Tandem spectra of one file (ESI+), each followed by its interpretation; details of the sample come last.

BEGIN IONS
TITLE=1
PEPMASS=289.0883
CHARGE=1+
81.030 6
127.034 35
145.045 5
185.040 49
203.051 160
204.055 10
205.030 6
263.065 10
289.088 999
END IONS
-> Likely formula C10H18O8 ([M+Na]+, ion C10H18NaO8+). Likely class: Organooxygen compounds. It comes off at 34 s.
Structure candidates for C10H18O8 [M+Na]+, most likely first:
  CC(C)(OC1OC(CO)C(O)C(O)C1O)C(=O)O: 46%
  CC(C)(O)C(=O)OC1OC(CO)C(O)C(O)C1O (in silico): 4%
  other: 50%

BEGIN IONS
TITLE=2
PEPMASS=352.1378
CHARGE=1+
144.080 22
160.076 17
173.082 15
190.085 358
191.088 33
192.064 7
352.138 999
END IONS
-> Peaks explained: 190.085 C11H12NO2+, 144.080 C10H10N+. Likely formula C17H21NO7 ([M+H]+, ion C17H22NO7+). Likely class: Quinolines and derivatives. It comes off at 87 s.
Structure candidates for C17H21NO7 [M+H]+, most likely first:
  Cn1c(=O)cc(COC2OC(CO)C(O)C(O)C2O)c2ccccc21 (in silico): 9%
  Cn1c(COC2OC(CO)C(O)C(O)C2O)cc(=O)c2ccccc21 (in silico): 8%
  other: 83%

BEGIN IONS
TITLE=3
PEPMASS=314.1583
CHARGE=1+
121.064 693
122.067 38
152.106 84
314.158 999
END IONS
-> Likely formula C15H23NO6 ([M+H]+, ion C15H24NO6+). It comes off at 25 s.
Structure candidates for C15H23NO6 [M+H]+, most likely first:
  CNCCc1ccc(OC2OC(CO)C(O)C(O)C2O)cc1 (in silico): 23%
  other: 77%

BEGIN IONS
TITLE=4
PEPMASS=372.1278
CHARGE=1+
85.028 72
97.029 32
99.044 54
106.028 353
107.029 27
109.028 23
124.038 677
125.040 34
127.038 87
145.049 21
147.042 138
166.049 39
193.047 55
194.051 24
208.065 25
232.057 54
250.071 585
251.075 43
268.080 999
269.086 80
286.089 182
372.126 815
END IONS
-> Likely formula C16H21NO9 ([M+H]+, ion C16H22NO9+). It comes off at 99 s.
Structure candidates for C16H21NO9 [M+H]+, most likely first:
  CC(C)(OC1OC(COC(=O)c2cccnc2)C(O)C(O)C1O)C(=O)O (in silico): 13%
  other: 87%

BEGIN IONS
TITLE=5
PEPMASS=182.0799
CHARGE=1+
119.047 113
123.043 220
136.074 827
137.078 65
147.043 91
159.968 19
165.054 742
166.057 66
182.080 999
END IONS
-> Level 2: Tyrosine | C9H11NO3 | [M+H]+ | c1cc(CC(N)C(=O)O)ccc1O Regioisomers cannot be ruled out by MS2. Class: Carboxylic acids and derivatives. It comes off at 26 s.

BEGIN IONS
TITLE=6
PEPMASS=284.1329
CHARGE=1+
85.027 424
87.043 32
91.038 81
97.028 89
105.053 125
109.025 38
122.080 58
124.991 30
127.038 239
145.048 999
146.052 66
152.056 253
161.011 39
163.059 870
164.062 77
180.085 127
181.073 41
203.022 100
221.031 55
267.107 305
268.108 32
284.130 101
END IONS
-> Likely formula C10H18O8 ([M+NH4]+, ion C10H22NO8+). It comes off at 35 s.

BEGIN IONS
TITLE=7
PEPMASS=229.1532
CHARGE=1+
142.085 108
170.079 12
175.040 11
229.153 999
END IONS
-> Likely formula C11H20N2O3 ([M+H]+, ion C11H21N2O3+). It comes off at 35 s.

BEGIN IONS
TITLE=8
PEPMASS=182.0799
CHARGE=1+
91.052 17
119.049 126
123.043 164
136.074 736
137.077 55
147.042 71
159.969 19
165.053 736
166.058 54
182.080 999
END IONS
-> [M+H]+, C9H11NO3, NC(Cc1ccc(O)cc1)C(=O)O, Tyrosine [level 2]. (Organic acids and derivatives > Carboxylic acids and derivatives). It comes off at 25 s.

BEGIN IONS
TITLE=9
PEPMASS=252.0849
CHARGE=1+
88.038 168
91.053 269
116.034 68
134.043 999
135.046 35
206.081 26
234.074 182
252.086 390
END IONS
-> Neutral formula C12H13NO5 ([M+H]+); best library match Phenylacetylaspartic acid, SMILES O=C(O)C(CC(=O)O)NC(=O)Cc1ccccc1. It comes off at 103 s.

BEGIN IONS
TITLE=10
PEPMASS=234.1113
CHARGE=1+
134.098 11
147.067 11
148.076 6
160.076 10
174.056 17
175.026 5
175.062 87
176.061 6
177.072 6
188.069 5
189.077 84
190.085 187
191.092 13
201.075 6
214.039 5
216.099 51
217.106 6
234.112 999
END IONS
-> Likely formula C13H15NO3 ([M+H]+, ion C13H16NO3+). Likely class: Quinolines and derivatives. It comes off at 91 s.
Structure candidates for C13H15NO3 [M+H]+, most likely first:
  6-hydroxy-2-[(2S)-2-hydroxypropyl]-1-methylquinolin-4-one, CC(O)Cc1cc(=O)c2cc(O)ccc2n1C: 29%
  other: 71%

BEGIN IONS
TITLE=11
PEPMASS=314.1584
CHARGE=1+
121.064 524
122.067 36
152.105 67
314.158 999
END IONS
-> Peaks explained: 152.105 C9H14NO+, 121.064 C8H9O+. Likely formula C15H23NO6 ([M+H]+, ion C15H24NO6+). It comes off at 24 s.
Structure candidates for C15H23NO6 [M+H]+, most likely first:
  CNCCc1ccc(OC2OC(CO)C(O)C(O)C2O)cc1 (in silico): 23%
  other: 77%

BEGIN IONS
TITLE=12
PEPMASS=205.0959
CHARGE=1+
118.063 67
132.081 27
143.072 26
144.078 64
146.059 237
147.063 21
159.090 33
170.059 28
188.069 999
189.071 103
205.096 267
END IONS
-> Losses: H3N (ammonia) to 188.069, CH2O2 (formic acid (or H2O + CO)) to 159.090. Diagnostic: 159.090 tryptophan immonium. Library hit: Tryptophan; C11H12N2O2; [M+H]+; NC(Cc1c[nH]c2ccccc12)C(=O)O. Ambiguous: O=C(O)CNCc1c[nH]c2ccccc12 fits too. It comes off at 79 s.

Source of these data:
Sample origin: Citrus sinensis
Mass spectrometer: maXis 4G
Preparation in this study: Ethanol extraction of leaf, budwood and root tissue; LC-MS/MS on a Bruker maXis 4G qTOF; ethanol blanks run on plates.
Genotype: rootstock Sour Orange
Strain: Parson Brown scion
Material: Budwood
Disease rating: 3
Setting: orchard grove
Health: Sick
Extract: ethanol
Title: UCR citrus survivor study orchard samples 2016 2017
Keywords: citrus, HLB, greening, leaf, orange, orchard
